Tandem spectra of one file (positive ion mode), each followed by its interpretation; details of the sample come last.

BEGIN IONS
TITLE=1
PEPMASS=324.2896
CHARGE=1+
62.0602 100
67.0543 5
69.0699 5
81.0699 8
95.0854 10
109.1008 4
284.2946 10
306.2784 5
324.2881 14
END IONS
Lipid NAE 18:2 (C20H37NO2, [M+H]+); chains and positions are not fixed. Eluted at 581 s.
Fragment ions: 324.2881 = precursor | 306.2784 = C20H36NO+ (H2O lost) | 109.1008 = C8H13+ | 95.0854 = C7H11+ | 81.0699 = C6H9+ | 69.0699 = C5H9+ | 67.0543 = C5H7+ | 62.0602 = C2H8NO+

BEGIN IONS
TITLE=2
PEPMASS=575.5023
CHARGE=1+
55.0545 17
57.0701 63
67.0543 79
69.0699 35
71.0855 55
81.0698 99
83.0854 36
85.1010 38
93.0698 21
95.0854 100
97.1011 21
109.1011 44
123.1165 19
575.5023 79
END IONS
The ion is C37H67O4+. Class: Glycerolipids. Eluted at 580 s.
Fragment ions: 575.5023 = precursor | 123.1165 = C9H15+ | 109.1011 = C8H13+ | 97.1011 = C7H13+ | 95.0854 = C7H11+ | 93.0698 = C7H9+ | 85.1010 = C6H13+ | 83.0854 = C6H11+ | 81.0698 = C6H9+ | 71.0855 = C5H11+ | 69.0699 = C5H9+ | 67.0543 = C5H7+ | 57.0701 = C4H9+ | 55.0545 = C4H7+

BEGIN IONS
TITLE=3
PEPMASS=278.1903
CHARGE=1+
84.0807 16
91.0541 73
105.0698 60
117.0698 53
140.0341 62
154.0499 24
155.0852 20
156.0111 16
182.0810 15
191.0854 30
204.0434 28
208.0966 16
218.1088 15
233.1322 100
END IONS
The ion is C20H24N+. Class: Dibenzocycloheptenes. Eluted at 579 s.
Fragment ions: 233.1322 = C18H17+ (C2H7N lost) | 218.1088 = C17H14+• | 191.0854 = C15H11+ (C5H13N lost) | 155.0852 = C12H11+ (C8H13N lost) | 117.0698 = C9H9+ (C11H15N lost) | 105.0698 = C8H9+ (C12H15N lost) | 91.0541 = C7H7+ (C13H17N lost) | 84.0807 = C5H10N+ (C15H14 lost)

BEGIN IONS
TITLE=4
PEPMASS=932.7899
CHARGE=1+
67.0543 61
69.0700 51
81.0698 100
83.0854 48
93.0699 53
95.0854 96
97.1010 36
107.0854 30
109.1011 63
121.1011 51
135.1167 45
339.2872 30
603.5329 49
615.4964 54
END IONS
Best ion formula, uncertain: C57H106NO8+. Eluted at 580 s.
Fragment ions: 615.4964 = C39H67O5+ | 603.5329 = C39H71O4+ | 135.1167 = C10H15+ | 121.1011 = C9H13+ | 109.1011 = C8H13+ | 107.0854 = C8H11+ | 97.1010 = C7H13+ | 95.0854 = C7H11+ | 93.0699 = C7H9+ | 83.0854 = C6H11+ | 81.0698 = C6H9+ | 69.0700 = C5H9+ | 67.0543 = C5H7+

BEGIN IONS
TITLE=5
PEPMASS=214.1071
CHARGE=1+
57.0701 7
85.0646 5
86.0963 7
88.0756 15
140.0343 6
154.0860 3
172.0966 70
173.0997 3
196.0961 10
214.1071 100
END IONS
The ion is C10H16NO4+. Eluted at 580 s.
Fragment ions: 214.1071 = precursor | 196.0961 = C10H14NO3+ (H2O lost) | 172.0966 = C8H14NO3+ (C2H2O lost) | 154.0860 = C8H12NO2+ (C2H4O2 lost) | 140.0343 = C6H6NO3+ (C4H10O lost) | 88.0756 = C4H10NO+ (C6H6O3 lost) | 86.0963 = C5H12N+ (C5H4O4 lost) | 85.0646 = C5H9O+ (C5H7NO3 lost) | 57.0701 = C4H9+ (C6H7NO4 lost)

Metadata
Mass spectrometer: Q Exactive
Run details: method: C18 reverse phase, positive ESI, Q Exactive; extract: ethyl acetate; run type: standard
Title: Chemical and Genetic Fungal Diversity
Accession: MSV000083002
